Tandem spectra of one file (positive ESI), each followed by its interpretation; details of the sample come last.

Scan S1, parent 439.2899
86.099 19
98.062 6
109.101 7 C8H13+
116.071 26 C5H10NO2+
126.056 8 C6H8NO2+
145.101 7 C11H13+
157.108 7 C6H13N4O+
169.098 5 C8H13N2O2+
179.034 6
182.114 8 C5H16N3O4+
183.149 42 C10H19N2O+
184.153 8
196.058 5 C9H10NO4+
200.127 9 C10H18NO3+
209.128 5 C11H17N2O2+
211.109 7
211.142 85 C11H19N2O2+
212.148 11
215.136 11 C10H19N2O3+
225.156 6
228.121 21 C11H18NO4+
229.152 36 C11H21N2O3+
230.160 9
241.160 6 C17H21O+ loss of C5H18N4O4
280.166 6
303.178 7
324.225 58 C17H30N3O3+ loss of C5H9NO2
325.227 10
326.207 22
327.189 17 C16H27N2O5+ loss of C6H12N2
358.245 6 C21H32N3O2+ loss of CH7NO3
401.231 7
405.255 7
419.205 8
437.206 11
439.290 100 C22H39N4O5+ (precursor)
ID: Likely formula C22H38N4O5 ([M+H]+, ion C22H39N4O5+). Likely class: Polypeptides. Estimated probability 0.91. It comes off at 3.3 min.

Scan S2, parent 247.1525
79.053 4
85.066 4
91.050 5
101.065 5
111.079 5 C7H11O+ loss of C5H12O4
117.089 3
119.088 5
121.099 4
129.055 4 C6H9O3+ loss of C6H14O2
129.072 4
137.131 7 C10H17+ loss of C2H6O5
147.115 39 C11H15+ loss of CH8O5
148.063 4
149.027 6
154.930 4
157.063 4
157.084 6 C8H13O3+ loss of C4H10O2
157.099 4 C12H13+ loss of H10O5
165.125 15 C11H17O+ loss of CH6O4
174.133 4
175.110 15 C12H15O+ loss of H8O4
187.070 6
189.047 5
192.091 8
193.107 7 C8H17O5+ loss of C4H6
193.122 12 C12H17O2+ loss of 3 H2O
194.128 8
210.141 4
211.130 37 C12H19O3+ loss of 2 H2O
220.957 4
228.119 5
229.142 100 C12H21O4+ loss of H2O
230.147 18
231.055 4
235.127 6
243.114 5
ID: Likely formula C12H22O5 ([M+H]+, ion C12H23O5+). Estimated probability 0.94. It comes off at 3.3 min.
Possible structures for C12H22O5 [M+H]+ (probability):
  3-hydroxydodecanedioic acid, O=C(O)CCCCCCCCC(O)CC(=O)O, p=0.30
  6-hydroxydodecanedioic acid, O=C(O)CCCCCC(O)CCCCC(=O)O, p=0.05
  5-hydroxydodecanedioic acid, O=C(O)CCCCCCC(O)CCCC(=O)O, p=0.05
  4-hydroxydodecanedioic acid, O=C(O)CCCCCCCC(O)CCC(=O)O (in silico), p=0.05
  other, p=0.55

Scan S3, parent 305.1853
95.087 4 C7H11+
116.065 4
117.068 4
120.081 7 C8H10N+ loss of C9H15NO3
121.091 3
124.073 6 C7H10NO+ loss of C10H15NO2
138.092 16 C8H12NO+ loss of C9H13NO2
139.101 3
141.000 4
143.079 3
147.116 3
148.074 4 C9H10NO+ loss of C8H15NO2
156.084 3
166.082 16
167.088 9
175.107 7 C7H15N2O3+ loss of C10H10
180.100 100 C10H14NO2+ loss of C7H11NO
181.103 10
184.142 4
193.124 4
196.095 5 C10H14NO3+ loss of C7H11N
204.114 4
219.185 4
238.105 5
239.082 3
245.164 10 C15H21N2O+ loss of C2H4O2
246.168 3
247.123 4
269.203 4
270.147 3
277.129 3
286.146 4
287.174 5 C17H23N2O2+ loss of H2O
289.142 6
ID: Ion formula C17H25N2O3+; adduct and structure open. Estimated probability 0.98. It comes off at 3.3 min.

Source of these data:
Organism or sample type: Mus musculus
Acquired on: maXis
Preparation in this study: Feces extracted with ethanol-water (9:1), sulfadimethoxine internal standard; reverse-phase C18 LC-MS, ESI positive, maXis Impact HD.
This injection: antibiotics: none; genotype: Iga knockout; extract: ethanol-water (9:1); strain: FVB; method: reverse phase C18, ESI positive, maXis Impact HD; health: FVB, NASH driven HCC, no IgA; time: 5 months; treatment: high-fat diet; material: feces
Study: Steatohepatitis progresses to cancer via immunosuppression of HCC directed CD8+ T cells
